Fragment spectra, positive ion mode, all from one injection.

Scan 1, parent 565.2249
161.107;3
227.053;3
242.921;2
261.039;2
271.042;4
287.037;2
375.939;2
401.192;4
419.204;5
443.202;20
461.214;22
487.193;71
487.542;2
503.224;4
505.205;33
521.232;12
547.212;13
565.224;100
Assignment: C26H38NaO12+; most likely C26H38O12 as [M+Na]+. No structure assigned. Eluted at 5.3 min.
Candidates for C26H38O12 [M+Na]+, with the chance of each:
- CC(=O)OC1C2C(CC(=O)C3(O)C(O)C(O)OC23C)C2(C)C(OC(C)=O)CCC(C)(C)C2(O)C1OC(C)=O, p=40%
- other, p=60%
Peak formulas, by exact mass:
- 271.042 = C9H12NaO8+
- 419.204 = C21H32NaO7+
- 461.214 = C23H34NaO8+
- 487.193 = C24H32NaO9+
- 503.224 = C25H36NaO9+
- 505.205 = C24H34NaO10+
- 565.224 = precursor

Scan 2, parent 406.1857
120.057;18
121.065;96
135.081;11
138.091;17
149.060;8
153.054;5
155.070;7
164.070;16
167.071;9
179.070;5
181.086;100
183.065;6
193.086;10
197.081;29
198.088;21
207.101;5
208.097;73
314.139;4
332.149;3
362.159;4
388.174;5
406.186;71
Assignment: C21H28NO7+; most likely C21H27NO7 as [M+H]+. No structure assigned. Eluted at 5.2 min.
Peak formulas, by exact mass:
- 120.057 = C8H8O+•
- 121.065 = C8H9O+
- 135.081 = C9H11O+
- 138.091 = C8H12NO+
- 149.060 = C9H9O2+
- 153.054 = C8H9O3+
- 155.070 = C8H11O3+
- 164.070 = C9H10NO2+
- 167.071 = C9H11O3+
- 179.070 = C10H11O3+
- 181.086 = C10H13O3+
- 183.065 = C9H11O4+
- 193.086 = C11H13O3+
- 197.081 = C10H13O4+
- 198.088 = C10H14O4+•
- 207.101 = C12H15O3+
- 208.097 = C11H14NO3+
- 362.159 = C19H24NO6+
- 388.174 = C21H26NO6+
- 406.186 = precursor

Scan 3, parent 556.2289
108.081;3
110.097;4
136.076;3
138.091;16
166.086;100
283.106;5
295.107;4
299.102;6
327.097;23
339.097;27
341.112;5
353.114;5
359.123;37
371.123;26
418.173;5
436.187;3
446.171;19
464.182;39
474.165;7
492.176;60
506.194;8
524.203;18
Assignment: C28H34N3O9+; most likely C28H33N3O9 as [M+H]+. No structure assigned. Class: Tetrapyrroles and derivatives. Eluted at 5.1 min.
Peak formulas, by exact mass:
- 110.097 = C7H12N+
- 138.091 = C8H12NO+
- 166.086 = C9H12NO2+
- 295.107 = C17H15N2O3+
- 299.102 = C16H15N2O4+
- 327.097 = C17H15N2O5+
- 339.097 = C18H15N2O5+
- 341.112 = C18H17N2O5+
- 353.114 = C19H17N2O5+
- 359.123 = C18H19N2O6+
- 371.123 = C19H19N2O6+
- 446.171 = C25H24N3O5+
- 464.182 = C25H26N3O6+
- 474.165 = C26H24N3O6+
- 492.176 = C26H26N3O7+
- 524.203 = C27H30N3O8+

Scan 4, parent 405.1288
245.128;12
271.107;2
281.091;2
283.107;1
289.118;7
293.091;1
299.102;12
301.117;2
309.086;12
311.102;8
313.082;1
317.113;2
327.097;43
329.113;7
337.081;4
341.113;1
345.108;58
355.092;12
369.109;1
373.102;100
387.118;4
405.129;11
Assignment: C19H21N2O8+; most likely C19H20N2O8 as [M+H]+. No structure assigned. Eluted at 4.8 min.
Peak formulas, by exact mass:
- 245.128 = C14H17N2O2+
- 289.118 = C15H17N2O4+
- 299.102 = C16H15N2O4+
- 309.086 = C17H13N2O4+
- 311.102 = C17H15N2O4+
- 327.097 = C17H15N2O5+
- 329.113 = C17H17N2O5+
- 337.081 = C18H13N2O5+
- 345.108 = C17H17N2O6+
- 355.092 = C18H15N2O6+
- 373.102 = C18H17N2O7+
- 387.118 = C19H19N2O7+
- 405.129 = precursor

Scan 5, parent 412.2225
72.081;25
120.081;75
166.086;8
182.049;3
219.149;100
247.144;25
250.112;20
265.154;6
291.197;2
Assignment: C23H30N3O4+; most likely C23H29N3O4 as [M+H]+. No structure assigned. Eluted at 4.8 min.
Candidates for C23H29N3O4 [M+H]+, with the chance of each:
- Val-Phe-Phe, CC(C)C(N)C(=O)NC(Cc1ccccc1)C(=O)NC(Cc1ccccc1)C(=O)O, p=22%
- Phe-Val-Phe, CC(C)C(NC(=O)C(N)Cc1ccccc1)C(=O)NC(Cc1ccccc1)C(=O)O, p=7%
- other, p=71%
Peak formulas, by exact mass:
- 72.081 = C4H10N+
- 120.081 = C8H10N+
- 166.086 = C9H12NO2+
- 219.149 = C13H19N2O+
- 247.144 = C14H19N2O2+
- 265.154 = C14H21N2O3+

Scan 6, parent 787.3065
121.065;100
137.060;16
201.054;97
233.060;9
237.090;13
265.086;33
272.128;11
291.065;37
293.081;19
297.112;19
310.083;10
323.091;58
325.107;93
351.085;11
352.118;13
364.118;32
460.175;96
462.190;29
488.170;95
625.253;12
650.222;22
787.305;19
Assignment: C42H47N2O13+; most likely C42H46N2O13 as [M+H]+. No structure assigned. Class: Lignan glycosides. Eluted at 4.8 min.
Peak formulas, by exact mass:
- 121.065 = C8H9O+
- 137.060 = C8H9O2+
- 201.054 = C12H9O3+
- 233.060 = C16H9O2+
- 265.086 = C17H13O3+
- 272.128 = C16H18NO3+
- 291.065 = C18H11O4+
- 293.081 = C18H13O4+
- 297.112 = C18H17O4+
- 323.091 = C19H15O5+
- 325.107 = C19H17O5+
- 351.085 = C20H15O6+
- 352.118 = C20H18NO5+
- 364.118 = C21H18NO5+
- 460.175 = C27H26NO6+
- 462.190 = C27H28NO6+
- 488.170 = C28H26NO7+
- 625.253 = C36H37N2O8+
- 650.222 = C34H36NO12+
- 787.305 = precursor

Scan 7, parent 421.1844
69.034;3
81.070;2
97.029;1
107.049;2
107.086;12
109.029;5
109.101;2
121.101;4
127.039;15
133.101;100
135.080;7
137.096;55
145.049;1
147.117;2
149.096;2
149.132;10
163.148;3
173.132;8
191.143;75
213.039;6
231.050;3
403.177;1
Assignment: Ion formula C22H29O8+; adduct and structure open. Eluted at 5.0 min.
Peak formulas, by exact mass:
- 107.086 = C8H11+
- 109.029 = C6H5O2+
- 121.101 = C9H13+
- 127.039 = C6H7O3+
- 133.101 = C10H13+
- 135.080 = C9H11O+
- 137.096 = C9H13O+
- 149.132 = C11H17+
- 173.132 = C13H17+
- 191.143 = C13H19O+
- 213.039 = C9H9O6+

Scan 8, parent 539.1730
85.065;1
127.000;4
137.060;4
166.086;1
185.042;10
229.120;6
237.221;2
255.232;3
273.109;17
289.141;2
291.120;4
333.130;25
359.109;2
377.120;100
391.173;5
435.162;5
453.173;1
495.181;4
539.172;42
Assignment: C23H32NaO13+; most likely C23H32O13 as [M+Na]+. No structure assigned. Eluted at 4.9 min.
Peak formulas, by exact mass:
- 127.000 = C3H4NaO4+
- 137.060 = C8H9O2+
- 185.042 = C6H10NaO5+
- 229.120 = C13H18NaO2+
- 273.109 = C14H18NaO4+
- 291.120 = C14H20NaO5+
- 333.130 = C16H22NaO6+
- 377.120 = C17H22NaO8+
- 391.173 = C19H28NaO7+
- 435.162 = C20H28NaO9+
- 539.172 = precursor

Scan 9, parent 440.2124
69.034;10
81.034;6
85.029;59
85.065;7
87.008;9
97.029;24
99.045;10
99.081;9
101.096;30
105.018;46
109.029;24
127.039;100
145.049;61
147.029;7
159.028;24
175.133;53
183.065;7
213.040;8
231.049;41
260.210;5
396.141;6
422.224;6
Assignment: C18H34NO11+; most likely C18H30O11 as [M+NH4]+. No structure assigned. Eluted at 5.3 min.
Peak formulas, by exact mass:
- 69.034 = C4H5O+
- 81.034 = C5H5O+
- 85.029 = C4H5O2+
- 85.065 = C5H9O+
- 87.008 = C3H3O3+
- 97.029 = C5H5O2+
- 99.045 = C5H7O2+
- 99.081 = C6H11O+
- 101.096 = C6H13O+
- 105.018 = C3H5O4+
- 109.029 = C6H5O2+
- 127.039 = C6H7O3+
- 145.049 = C6H9O4+
- 147.029 = C5H7O5+
- 159.028 = C6H7O5+
- 175.133 = C9H19O3+
- 183.065 = C9H11O4+
- 213.040 = C9H9O6+
- 231.049 = C9H11O7+

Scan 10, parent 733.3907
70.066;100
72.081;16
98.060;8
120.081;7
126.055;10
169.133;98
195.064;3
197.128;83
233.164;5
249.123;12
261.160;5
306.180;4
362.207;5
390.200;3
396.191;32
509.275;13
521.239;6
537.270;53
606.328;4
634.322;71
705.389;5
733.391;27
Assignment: C39H53N6O8+; most likely C39H52N6O8 as [M+H]+. No structure assigned. Class: Peptidomimetics. Eluted at 5.1 min.
Peak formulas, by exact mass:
- 70.066 = C4H8N+
- 72.081 = C4H10N+
- 98.060 = C5H8NO+
- 120.081 = C8H10N+
- 126.055 = C6H8NO2+
- 169.133 = C9H17N2O+
- 197.128 = C10H17N2O2+
- 233.164 = C14H21N2O+
- 249.123 = C13H17N2O3+
- 261.160 = C15H21N2O2+
- 306.180 = C16H24N3O3+
- 362.207 = C19H28N3O4+
- 396.191 = C22H26N3O4+
- 509.275 = C28H37N4O5+
- 521.239 = C28H33N4O6+
- 537.270 = C29H37N4O6+
- 634.322 = C34H44N5O7+
- 733.391 = precursor

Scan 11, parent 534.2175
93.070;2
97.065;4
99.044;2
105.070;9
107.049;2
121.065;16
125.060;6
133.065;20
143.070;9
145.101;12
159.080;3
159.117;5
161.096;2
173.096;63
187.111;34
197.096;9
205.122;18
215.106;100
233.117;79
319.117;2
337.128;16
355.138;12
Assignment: C23H36NO13+; most likely C23H32O13 as [M+NH4]+. No structure assigned. Eluted at 4.9 min.
Peak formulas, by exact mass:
- 97.065 = C6H9O+
- 105.070 = C8H9+
- 121.065 = C8H9O+
- 125.060 = C7H9O2+
- 133.065 = C9H9O+
- 143.070 = C7H11O3+
- 145.101 = C11H13+
- 159.117 = C12H15+
- 173.096 = C12H13O+
- 187.111 = C13H15O+
- 197.096 = C14H13O+
- 205.122 = C13H17O2+
- 215.106 = C14H15O2+
- 233.117 = C14H17O3+
- 337.128 = C17H21O7+
- 355.138 = C17H23O8+

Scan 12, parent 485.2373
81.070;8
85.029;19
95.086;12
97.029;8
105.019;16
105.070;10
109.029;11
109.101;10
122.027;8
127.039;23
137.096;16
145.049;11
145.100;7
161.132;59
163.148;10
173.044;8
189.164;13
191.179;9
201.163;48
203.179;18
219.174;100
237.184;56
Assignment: C24H37O10+; most likely C24H36O10 as [M+H]+. No structure assigned. Eluted at 5.0 min.
Peak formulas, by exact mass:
- 81.070 = C6H9+
- 85.029 = C4H5O2+
- 95.086 = C7H11+
- 97.029 = C5H5O2+
- 105.019 = C3H5O4+
- 105.070 = C8H9+
- 109.029 = C6H5O2+
- 109.101 = C8H13+
- 127.039 = C6H7O3+
- 137.096 = C9H13O+
- 145.049 = C6H9O4+
- 145.100 = C11H13+
- 161.132 = C12H17+
- 163.148 = C12H19+
- 173.044 = C7H9O5+
- 189.164 = C14H21+
- 191.179 = C14H23+
- 201.163 = C15H21+
- 203.179 = C15H23+
- 219.174 = C15H23O+
- 237.184 = C15H25O2+

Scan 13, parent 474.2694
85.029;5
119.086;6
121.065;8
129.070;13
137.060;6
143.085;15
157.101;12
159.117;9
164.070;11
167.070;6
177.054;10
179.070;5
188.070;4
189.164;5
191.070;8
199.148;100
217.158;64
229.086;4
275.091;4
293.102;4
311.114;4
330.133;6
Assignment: C23H40NO9+; most likely C23H36O9 as [M+NH4]+. No structure assigned. Class: Prenol lipids. Eluted at 4.9 min.
Peak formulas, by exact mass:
- 85.029 = C4H5O2+
- 119.086 = C9H11+
- 121.065 = C8H9O+
- 129.070 = C10H9+
- 137.060 = C8H9O2+
- 143.085 = C11H11+
- 157.101 = C12H13+
- 159.117 = C12H15+
- 164.070 = C9H10NO2+
- 167.070 = C9H11O3+
- 177.054 = C10H9O3+
- 179.070 = C10H11O3+
- 188.070 = C11H10NO2+
- 189.164 = C14H21+
- 191.070 = C11H11O3+
- 199.148 = C15H19+
- 217.158 = C15H21O+
- 229.086 = C14H13O3+

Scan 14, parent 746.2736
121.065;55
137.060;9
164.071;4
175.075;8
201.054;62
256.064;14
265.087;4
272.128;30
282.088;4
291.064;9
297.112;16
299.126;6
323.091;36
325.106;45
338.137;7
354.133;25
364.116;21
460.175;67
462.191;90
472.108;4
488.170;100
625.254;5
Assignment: C39H44N3O10S+; most likely C39H43N3O10S as [M+H]+. No structure assigned. Eluted at 5.2 min.
Candidates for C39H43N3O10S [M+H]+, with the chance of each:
- COc1cc(C(SCC(N)C(=O)O)C2C(=O)N(CCc3ccc(O)cc3)C(c3ccc(O)c(OC)c3)C2C(=O)NCCc2ccc(O)cc2)ccc1O (in silico), p=7%
- COc1cc(C=C(C(=O)NCCc2ccc(O)cc2)C(C(=O)NCCc2ccc(O)cc2)C(SCC(N)C(=O)O)c2ccc(O)c(OC)c2)ccc1O (in silico), p=5%
- other, p=88%
Peak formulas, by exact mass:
- 121.065 = C8H9O+
- 137.060 = C8H9O2+
- 164.071 = C9H10NO2+
- 175.075 = C11H11O2+
- 256.064 = C11H14NO4S+
- 338.137 = C12H24N3O6S+
- 625.254 = C36H37N2O8+

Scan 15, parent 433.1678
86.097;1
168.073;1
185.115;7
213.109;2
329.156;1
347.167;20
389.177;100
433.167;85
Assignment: C17H30NaO11+; most likely C17H30O11 as [M+Na]+. No structure assigned. Eluted at 4.8 min.
Peak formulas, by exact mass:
- 185.115 = C8H18NaO3+
- 347.167 = C14H28NaO8+
- 389.177 = C16H30NaO9+
- 433.167 = precursor

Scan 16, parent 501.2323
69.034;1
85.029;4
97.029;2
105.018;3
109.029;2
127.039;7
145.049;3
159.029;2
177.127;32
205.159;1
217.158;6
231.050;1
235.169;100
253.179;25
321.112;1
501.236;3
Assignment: Ion formula C24H37O11+; adduct and structure open. Eluted at 4.8 min.
Peak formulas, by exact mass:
- 85.029 = C4H5O2+
- 127.039 = C6H7O3+
- 177.127 = C12H17O+
- 217.158 = C15H21O+
- 235.169 = C15H23O2+
- 253.179 = C15H25O3+
- 501.236 = precursor

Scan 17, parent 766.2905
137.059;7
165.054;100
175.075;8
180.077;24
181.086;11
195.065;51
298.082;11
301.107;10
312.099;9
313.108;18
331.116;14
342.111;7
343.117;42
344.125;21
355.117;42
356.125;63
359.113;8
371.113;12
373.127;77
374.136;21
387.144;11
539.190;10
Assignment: C36H48NO17+; most likely C36H44O17 as [M+NH4]+. No structure assigned. Eluted at 5.2 min.
Peak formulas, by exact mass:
- 137.059 = C8H9O2+
- 165.054 = C9H9O3+
- 175.075 = C11H11O2+
- 180.077 = C10H12O3+•
- 181.086 = C10H13O3+
- 195.065 = C10H11O4+
- 301.107 = C17H17O5+
- 313.108 = C18H17O5+
- 343.117 = C19H19O6+
- 344.125 = C19H20O6+•
- 355.117 = C20H19O6+
- 356.125 = C20H20O6+•
- 359.113 = C19H19O7+
- 371.113 = C20H19O7+
- 373.127 = C20H21O7+
- 374.136 = C20H22O7+•
- 387.144 = C21H23O7+
- 539.190 = C29H31O10+

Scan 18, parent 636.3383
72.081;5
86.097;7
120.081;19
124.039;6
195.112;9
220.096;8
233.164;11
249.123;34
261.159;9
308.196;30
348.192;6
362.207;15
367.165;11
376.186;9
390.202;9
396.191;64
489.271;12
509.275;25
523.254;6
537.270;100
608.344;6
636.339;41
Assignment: C34H46N5O7+; most likely C34H45N5O7 as [M+H]+. No structure assigned. Class: Carboxylic acids and derivatives. Eluted at 5.0 min.
Candidates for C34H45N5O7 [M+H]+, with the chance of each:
- CCC(C)C1NC(=O)C2C(CCN2C(=O)C(N)C(C)C)Oc2ccc(cc2)CC(C(=O)O)NC(=O)C(Cc2ccccc2)NC1=O, p=43%
- other, p=57%
Peak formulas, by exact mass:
- 72.081 = C4H10N+
- 86.097 = C5H12N+
- 120.081 = C8H10N+
- 124.039 = C6H6NO2+
- 195.112 = C10H15N2O2+
- 220.096 = C12H14NO3+
- 233.164 = C14H21N2O+
- 249.123 = C13H17N2O3+
- 261.159 = C15H21N2O2+
- 308.196 = C16H26N3O3+
- 348.192 = C18H26N3O4+
- 362.207 = C19H28N3O4+
- 367.165 = C21H23N2O4+
- 376.186 = C19H26N3O5+
- 390.202 = C20H28N3O5+
- 396.191 = C22H26N3O4+
- 489.271 = C25H37N4O6+
- 509.275 = C28H37N4O5+
- 523.254 = C28H35N4O6+
- 537.270 = C29H37N4O6+
- 608.344 = C33H46N5O6+
- 636.339 = precursor

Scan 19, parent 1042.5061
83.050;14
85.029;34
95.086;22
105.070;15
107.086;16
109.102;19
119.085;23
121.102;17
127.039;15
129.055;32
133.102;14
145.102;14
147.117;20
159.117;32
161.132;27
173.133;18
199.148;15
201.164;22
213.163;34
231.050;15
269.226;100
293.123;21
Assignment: C47H80NO24+; most likely C47H76O24 as [M+NH4]+. No structure assigned. Eluted at 5.2 min.
Peak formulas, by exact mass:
- 83.050 = C5H7O+
- 85.029 = C4H5O2+
- 95.086 = C7H11+
- 105.070 = C8H9+
- 107.086 = C8H11+
- 109.102 = C8H13+
- 119.085 = C9H11+
- 121.102 = C9H13+
- 127.039 = C6H7O3+
- 129.055 = C6H9O3+
- 133.102 = C10H13+
- 145.102 = C11H13+
- 147.117 = C11H15+
- 159.117 = C12H15+
- 161.132 = C12H17+
- 173.133 = C13H17+
- 199.148 = C15H19+
- 201.164 = C15H21+
- 213.163 = C16H21+
- 231.050 = C9H11O7+
- 269.226 = C20H29+
- 293.123 = C12H21O8+

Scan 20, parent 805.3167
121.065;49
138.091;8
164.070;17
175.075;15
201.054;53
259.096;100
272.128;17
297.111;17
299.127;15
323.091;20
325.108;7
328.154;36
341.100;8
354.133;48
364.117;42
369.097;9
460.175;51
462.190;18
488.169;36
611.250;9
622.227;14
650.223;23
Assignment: C42H49N2O14+; most likely C42H48N2O14 as [M+H]+. No structure assigned. Class: Lignan glycosides. Eluted at 5.0 min.
Peak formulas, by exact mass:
- 121.065 = C8H9O+
- 138.091 = C8H12NO+
- 164.070 = C9H10NO2+
- 175.075 = C11H11O2+
- 201.054 = C12H9O3+
- 259.096 = C15H15O4+
- 272.128 = C16H18NO3+
- 297.111 = C18H17O4+
- 299.127 = C18H19O4+
- 323.091 = C19H15O5+
- 325.108 = C19H17O5+
- 328.154 = C19H22NO4+
- 354.133 = C20H20NO5+
- 364.117 = C21H18NO5+
- 369.097 = C20H17O7+
- 460.175 = C27H26NO6+
- 462.190 = C27H28NO6+
- 488.169 = C28H26NO7+
- 611.250 = C33H39O11+
- 622.227 = C33H36NO11+
- 650.223 = C34H36NO12+

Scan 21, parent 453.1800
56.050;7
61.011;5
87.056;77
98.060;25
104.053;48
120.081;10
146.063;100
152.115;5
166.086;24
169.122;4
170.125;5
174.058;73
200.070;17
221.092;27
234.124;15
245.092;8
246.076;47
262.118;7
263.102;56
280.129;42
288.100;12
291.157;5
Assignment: C20H29N4O6S+; most likely C20H28N4O6S as [M+H]+. No structure assigned. Class: Polypeptides. Eluted at 4.9 min.
Candidates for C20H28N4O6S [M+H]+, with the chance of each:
- CSCCC(NC(C)=O)C(=O)NC(CC(N)=O)C(=O)NC(Cc1ccccc1)C(=O)O (in silico), p=23%
- other, p=77%
Peak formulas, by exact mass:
- 56.050 = C3H6N+
- 61.011 = C2H5S+
- 87.056 = C3H7N2O+
- 98.060 = C5H8NO+
- 104.053 = C4H10NS+
- 120.081 = C8H10N+
- 146.063 = C6H12NOS+
- 166.086 = C9H12NO2+
- 169.122 = C10H17O2+
- 174.058 = C7H12NO2S+
- 221.092 = C11H13N2O3+
- 234.124 = C12H16N3O2+
- 245.092 = C13H13N2O3+
- 262.118 = C13H16N3O3+
- 263.102 = C13H15N2O4+
- 280.129 = C13H18N3O4+

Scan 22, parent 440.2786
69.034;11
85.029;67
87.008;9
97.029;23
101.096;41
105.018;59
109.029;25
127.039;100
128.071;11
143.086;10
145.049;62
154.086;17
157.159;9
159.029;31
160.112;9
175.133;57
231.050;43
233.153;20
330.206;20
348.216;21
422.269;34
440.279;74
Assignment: The ion is best explained as C27H38NO4+. Eluted at 5.2 min.
Peak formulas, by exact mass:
- 69.034 = C4H5O+
- 85.029 = C4H5O2+
- 87.008 = C3H3O3+
- 97.029 = C5H5O2+
- 101.096 = C6H13O+
- 105.018 = C3H5O4+
- 109.029 = C6H5O2+
- 127.039 = C6H7O3+
- 128.071 = C6H10NO2+
- 143.086 = C11H11+
- 145.049 = C6H9O4+
- 154.086 = C8H12NO2+
- 157.159 = C10H21O+
- 160.112 = C11H14N+
- 175.133 = C9H19O3+
- 233.153 = C15H21O2+
- 330.206 = C20H28NO3+
- 348.216 = C20H30NO4+
- 422.269 = C27H36NO3+
- 440.279 = precursor

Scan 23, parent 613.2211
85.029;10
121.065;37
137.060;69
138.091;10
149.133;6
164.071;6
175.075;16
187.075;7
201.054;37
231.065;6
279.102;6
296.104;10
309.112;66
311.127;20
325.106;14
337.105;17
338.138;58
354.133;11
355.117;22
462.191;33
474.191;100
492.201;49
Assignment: C31H37N2O9S+; most likely C31H36N2O9S as [M+H]+. No structure assigned. Eluted at 4.9 min.
Peak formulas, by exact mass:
- 85.029 = C4H5O2+
- 121.065 = C8H9O+
- 137.060 = C8H9O2+
- 138.091 = C8H12NO+
- 149.133 = C11H17+
- 164.071 = C9H10NO2+
- 175.075 = C11H11O2+
- 187.075 = C12H11O2+
- 279.102 = C18H15O3+
- 325.106 = C11H21N2O7S+
- 337.105 = C24H17S+
- 338.138 = C20H20NO4+
- 354.133 = C20H20NO5+
- 462.191 = C27H28NO6+
- 474.191 = C28H28NO6+
- 492.201 = C28H30NO7+

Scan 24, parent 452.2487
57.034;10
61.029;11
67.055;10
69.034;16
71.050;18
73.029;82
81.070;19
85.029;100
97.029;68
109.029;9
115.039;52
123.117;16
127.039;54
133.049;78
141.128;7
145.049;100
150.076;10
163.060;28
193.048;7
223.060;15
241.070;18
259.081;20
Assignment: C20H38NO10+; most likely C20H34O10 as [M+NH4]+. No structure assigned. Eluted at 5.2 min.
Peak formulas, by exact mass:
- 57.034 = C3H5O+
- 61.029 = C2H5O2+
- 67.055 = C5H7+
- 69.034 = C4H5O+
- 71.050 = C4H7O+
- 73.029 = C3H5O2+
- 81.070 = C6H9+
- 85.029 = C4H5O2+
- 97.029 = C5H5O2+
- 109.029 = C6H5O2+
- 115.039 = C5H7O3+
- 123.117 = C9H15+
- 127.039 = C6H7O3+
- 133.049 = C5H9O4+
- 141.128 = C9H17O+
- 145.049 = C6H9O4+
- 150.076 = C5H12NO4+
- 163.060 = C6H11O5+
- 223.060 = C11H11O5+
- 241.070 = C11H13O6+

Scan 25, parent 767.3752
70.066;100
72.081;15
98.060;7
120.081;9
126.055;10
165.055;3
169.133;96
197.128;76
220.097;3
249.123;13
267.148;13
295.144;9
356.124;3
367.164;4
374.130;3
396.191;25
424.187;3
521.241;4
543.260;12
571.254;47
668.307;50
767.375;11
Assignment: C42H51N6O8+; most likely C42H50N6O8 as [M+H]+. No structure assigned. Eluted at 5.2 min.
Peak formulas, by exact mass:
- 70.066 = C4H8N+
- 72.081 = C4H10N+
- 98.060 = C5H8NO+
- 120.081 = C8H10N+
- 126.055 = C6H8NO2+
- 169.133 = C9H17N2O+
- 197.128 = C10H17N2O2+
- 249.123 = C13H17N2O3+
- 295.144 = C18H19N2O2+
- 396.191 = C22H26N3O4+
- 543.260 = C31H35N4O5+
- 571.254 = C32H35N4O6+
- 668.307 = C37H42N5O7+
- 767.375 = precursor

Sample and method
Study organism: Viridiplantae
Mass spectrometer: Orbitrap Fusion
Study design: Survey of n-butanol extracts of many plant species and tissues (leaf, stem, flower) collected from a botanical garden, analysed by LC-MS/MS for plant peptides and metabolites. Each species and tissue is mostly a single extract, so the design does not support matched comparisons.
Setting: botanical garden, adult live plants
Project: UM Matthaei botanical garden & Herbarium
